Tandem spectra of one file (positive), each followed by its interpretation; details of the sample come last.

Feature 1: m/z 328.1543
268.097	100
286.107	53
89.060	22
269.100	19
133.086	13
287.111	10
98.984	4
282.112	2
Fragments: 286.107 C16H16NO4+, 268.097 C16H14NO3+. Likely formula C19H21NO4 ([M+H]+, ion C19H22NO4+). Observed at 3.9 min.
Structure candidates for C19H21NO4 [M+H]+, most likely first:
CC(C)OC(=O)c1cc2cc3c4c(c2oc1=O)CCCN4CCC3 0.46
CCCOC(=O)c1cc2cc3c4c(c2oc1=O)CCCN4CCC3 (in silico) 0.03
none of these 0.51

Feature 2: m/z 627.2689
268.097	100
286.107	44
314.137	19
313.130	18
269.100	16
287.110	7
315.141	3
The ion is C36H39N2O8+. Likely class: Coumarins and derivatives. Observed at 3.6 min.
Structure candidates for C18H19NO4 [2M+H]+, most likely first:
Coumarin 314, CCOC(=O)c1cc2cc3c4c(c2oc1=O)CCCN4CCC3 0.30
none of these 0.70

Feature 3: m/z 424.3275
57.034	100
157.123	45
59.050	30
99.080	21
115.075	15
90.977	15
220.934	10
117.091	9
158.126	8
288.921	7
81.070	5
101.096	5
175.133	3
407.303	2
Likely formula C21H42O7 ([M+NH4]+, ion C21H46NO7+). Observed at 3.5 min.
Structure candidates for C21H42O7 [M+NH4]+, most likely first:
C=CCOCC(C)OCC(C)OCC(C)OCC(C)OCC(C)OCC(C)O 0.48
C=CCOC(C)COC(C)COC(C)COC(C)COC(C)COC(C)CO (in silico) 0.04
none of these 0.48

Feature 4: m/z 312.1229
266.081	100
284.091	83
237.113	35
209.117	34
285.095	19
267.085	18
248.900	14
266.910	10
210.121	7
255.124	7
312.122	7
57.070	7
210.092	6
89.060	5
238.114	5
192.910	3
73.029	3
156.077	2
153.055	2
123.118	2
Likely formula C18H17NO4 ([M+H]+, ion C18H18NO4+). Observed at 3.5 min.

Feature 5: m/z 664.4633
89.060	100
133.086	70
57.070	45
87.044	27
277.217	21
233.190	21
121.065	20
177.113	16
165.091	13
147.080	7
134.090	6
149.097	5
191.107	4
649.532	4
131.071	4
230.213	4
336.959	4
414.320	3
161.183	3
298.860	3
Fragments: 133.086 C6H13O3+, 89.060 C4H9O2+. Likely formula C34H62O11 ([M+NH4]+, ion C34H66NO11+). Observed at 4.2 min.
Structure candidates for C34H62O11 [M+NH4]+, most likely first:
Oxtoxynol-10, CC(C)(C)CC(C)(C)c1ccc(OCCOCCOCCOCCOCCOCCOCCOCCOCCOCCO)cc1 0.48
CCCCCCCCc1ccc(OCCOCCOCCOCCOCCOCCOCCOCCOCCOCCO)cc1 0.10
none of these 0.42

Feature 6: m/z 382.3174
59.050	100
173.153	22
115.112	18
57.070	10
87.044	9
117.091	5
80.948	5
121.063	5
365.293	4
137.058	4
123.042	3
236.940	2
Main product ions: 173.153 C10H21O2+, 117.091 C6H13O2+, 115.112 C7H15O+, 87.044 C4H7O2+, 59.050 C3H7O+, 57.070 C4H9+. Likely formula C19H40O6 ([M+NH4]+, ion C19H44NO6+). Observed at 3.8 min.
Structure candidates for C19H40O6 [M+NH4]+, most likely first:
5,8,11,14-tetramethyl-4,7,10,13,16-pentaoxaicosan-2-ol, CCCCOCC(C)OCC(C)OCC(C)OCC(C)OCC(C)O 0.21
CCCCOC(C)COC(C)COC(C)COC(C)COC(C)CO 0.10
CC(C)COC(C)COC(C)COC(C)COC(C)COC(C)CO 0.06
none of these 0.63

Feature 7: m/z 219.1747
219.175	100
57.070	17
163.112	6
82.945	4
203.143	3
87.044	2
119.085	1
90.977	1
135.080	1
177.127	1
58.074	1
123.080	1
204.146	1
Likely formula C15H22O ([M+H]+, ion C15H23O+). Observed at 4.3 min.
Structure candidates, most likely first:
3,5-Di-tert-butylbenzaldehyde, CC(C)(C)c1cc(C=O)cc(C(C)(C)C)c1 as [M+H]+ 0.35
3,5-Di-tert-butyl-4-hydroxybenzyl alcohol, CC(C)(C)c1cc(CO)cc(C(C)(C)C)c1O as [M+H-H2O]+ 0.08
none of these 0.57

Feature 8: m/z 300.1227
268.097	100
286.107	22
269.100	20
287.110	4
Fragment formulas: 286.107 C16H16NO4+, 268.097 C16H14NO3+. Likely formula C17H17NO4 ([M+H]+, ion C17H18NO4+). Observed at 3.3 min.
Structure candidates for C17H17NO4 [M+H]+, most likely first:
COC(=O)c1cc2cc3c4c(c2oc1=O)CCCN4CCC3 (in silico) 0.20
none of these 0.80

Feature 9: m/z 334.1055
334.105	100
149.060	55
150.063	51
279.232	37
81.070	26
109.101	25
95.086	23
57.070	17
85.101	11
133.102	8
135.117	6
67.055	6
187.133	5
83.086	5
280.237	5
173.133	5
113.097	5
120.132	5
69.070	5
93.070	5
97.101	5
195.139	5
Likely formula C18H17NO4 ([M+Na]+, ion C18H17NNaO4+). Another ion of the same compound would help confirm this. Observed at 3.5 min.

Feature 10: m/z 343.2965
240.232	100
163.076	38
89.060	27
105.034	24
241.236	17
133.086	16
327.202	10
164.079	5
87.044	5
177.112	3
The ion is C19H39N2O3+. Observed at 3.3 min.

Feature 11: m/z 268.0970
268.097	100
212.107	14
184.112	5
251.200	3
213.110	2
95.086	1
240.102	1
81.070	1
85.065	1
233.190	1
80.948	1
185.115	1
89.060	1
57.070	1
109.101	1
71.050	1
The ion is C16H14NO3+. Likely class: Coumarins and derivatives. Observed at 3.3 min.
Structure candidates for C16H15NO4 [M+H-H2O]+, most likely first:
Coumarin 343, O=C(O)c1cc2cc3c4c(c2oc1=O)CCCN4CCC3 0.30
none of these 0.70

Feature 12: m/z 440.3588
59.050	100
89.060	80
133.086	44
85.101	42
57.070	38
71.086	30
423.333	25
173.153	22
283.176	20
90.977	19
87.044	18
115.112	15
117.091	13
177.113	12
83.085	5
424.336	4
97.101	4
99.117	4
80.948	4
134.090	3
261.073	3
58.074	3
Likely formula C22H46O7 ([M+NH4]+, ion C22H50NO7+). Observed at 4.0 min.
Structure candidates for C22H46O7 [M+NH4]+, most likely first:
CCCCCCCCCCOCCOCCOCCOCCOCCOCCO 0.44
CC(C)CCCCCCCOCCOCCOCCOCCOCCOCCO 0.07
none of these 0.49

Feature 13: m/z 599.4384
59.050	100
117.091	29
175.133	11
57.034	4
Fragments: 175.133 C9H19O3+, 117.091 C6H13O2+, 59.050 C3H7O+, 57.034 C3H5O+. [M+H]+, C30H62O11, CC(O)COC(C)COC(C)COC(C)COC(C)COC(C)COC(C)COC(C)COC(C)COC(C)CO, PPG (10) [level 2]. Observed at 3.5 min.

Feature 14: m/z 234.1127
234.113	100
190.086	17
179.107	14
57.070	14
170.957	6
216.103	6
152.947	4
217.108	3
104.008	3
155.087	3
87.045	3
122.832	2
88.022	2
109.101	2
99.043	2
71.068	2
Main product ions: 216.103 C13H14NO2+, 190.086 C11H12NO2+, 179.107 C11H15O2+, 155.087 C12H11+, 87.045 C4H7O2+, 57.070 C4H9+. The ion is C13H16NO3+. Observed at 3.7 min.

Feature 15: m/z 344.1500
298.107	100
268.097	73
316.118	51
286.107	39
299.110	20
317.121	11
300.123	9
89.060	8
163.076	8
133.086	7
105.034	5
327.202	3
Peaks explained: 316.118 C17H18NO5+, 300.123 C17H18NO4+, 298.107 C17H16NO4+, 286.107 C16H16NO4+, 268.097 C16H14NO3+, 163.076 C10H11O2+. Likely formula C19H21NO5 ([M+H]+, ion C19H22NO5+). Observed at 3.3 min.

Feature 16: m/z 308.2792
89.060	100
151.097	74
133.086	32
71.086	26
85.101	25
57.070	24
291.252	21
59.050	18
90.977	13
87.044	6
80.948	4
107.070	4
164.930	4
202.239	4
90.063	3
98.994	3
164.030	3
Likely formula C16H34O4 ([M+NH4]+, ion C16H38NO4+). Likely class: Organooxygen compounds. Observed at 4.2 min.
Structure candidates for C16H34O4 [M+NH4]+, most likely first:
2-[2-(2-decoxyethoxy)ethoxy]ethanol, CCCCCCCCCCOCCOCCOCCO 0.49
2-[2-[2-(8-methylnonoxy)ethoxy]ethoxy]ethanol, CC(C)CCCCCCCOCCOCCOCCO 0.14
2-[2-[2-(3-methylnonoxy)ethoxy]ethoxy]ethanol, CCCCCCC(C)CCOCCOCCOCCO 0.06
2-[2-[2-(7-methylnonoxy)ethoxy]ethoxy]ethanol, CCC(C)CCCCCCOCCOCCOCCO 0.04
none of these 0.27

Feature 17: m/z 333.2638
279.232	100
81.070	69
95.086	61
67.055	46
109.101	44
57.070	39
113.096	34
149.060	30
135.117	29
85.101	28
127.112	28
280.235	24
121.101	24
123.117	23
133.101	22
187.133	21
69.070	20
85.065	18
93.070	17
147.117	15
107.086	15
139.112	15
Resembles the [M+H]+ spectrum of FA 18:1;O2 (m/z 315.2530); the precursor differs by +H2O. Ion formula C18H37O5+. Likely change: water added: a hydrated form, or a less dehydrated ion of the same compound. The link is tentative. Observed at 3.4 min.

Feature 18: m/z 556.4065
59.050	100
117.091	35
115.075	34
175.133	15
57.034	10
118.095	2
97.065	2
Fragments: 117.091 C6H13O2+, 115.075 C6H11O2+, 59.050 C3H7O+. Likely formula C27H54O10 ([M+NH4]+, ion C27H58NO10+). Observed at 3.4 min.
Structure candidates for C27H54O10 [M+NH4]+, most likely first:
CC(O)COC(C)COC(C)COC(C)COC(C)COC(C)COC(C)COC(C)COCC1CO1 (in silico) 0.11
CC(CO)OCC(C)OCC(C)OCC(C)OCC(C)OCC(C)OCC(C)OCC(C)OCC1CO1 (in silico) 0.03
none of these 0.86

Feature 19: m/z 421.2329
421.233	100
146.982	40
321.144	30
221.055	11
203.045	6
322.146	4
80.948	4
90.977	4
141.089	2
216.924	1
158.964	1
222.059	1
Likely formula C18H39O7P ([M+Na]+, ion C18H39NaO7P+). Likely class: Organic phosphoric acids and derivatives. Observed at 4.3 min.
Structure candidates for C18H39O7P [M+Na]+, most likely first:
Tri(butoxyethyl)phosphate, CCCCOCCOP(=O)(OCCOCCCC)OCCOCCCC 0.17
none of these 0.83

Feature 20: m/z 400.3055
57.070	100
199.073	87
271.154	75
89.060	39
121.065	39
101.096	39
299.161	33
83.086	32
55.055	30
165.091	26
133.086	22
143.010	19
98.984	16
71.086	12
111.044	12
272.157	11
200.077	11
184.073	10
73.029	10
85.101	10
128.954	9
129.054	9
Likely formula C22H38O5 ([M+NH4]+, ion C22H42NO5+). Likely class: Benzene and substituted derivatives. Observed at 4.3 min.
Structure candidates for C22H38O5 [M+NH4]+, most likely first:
Triton X-45(n=4), CC(C)(C)CC(C)(C)c1ccc(OCCOCCOCCOCCO)cc1 0.47
none of these 0.53

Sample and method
Species: Homo sapiens
Acquired on: Q Exactive
Run type: standard
Extract: ethanol-water (9:1)
Method: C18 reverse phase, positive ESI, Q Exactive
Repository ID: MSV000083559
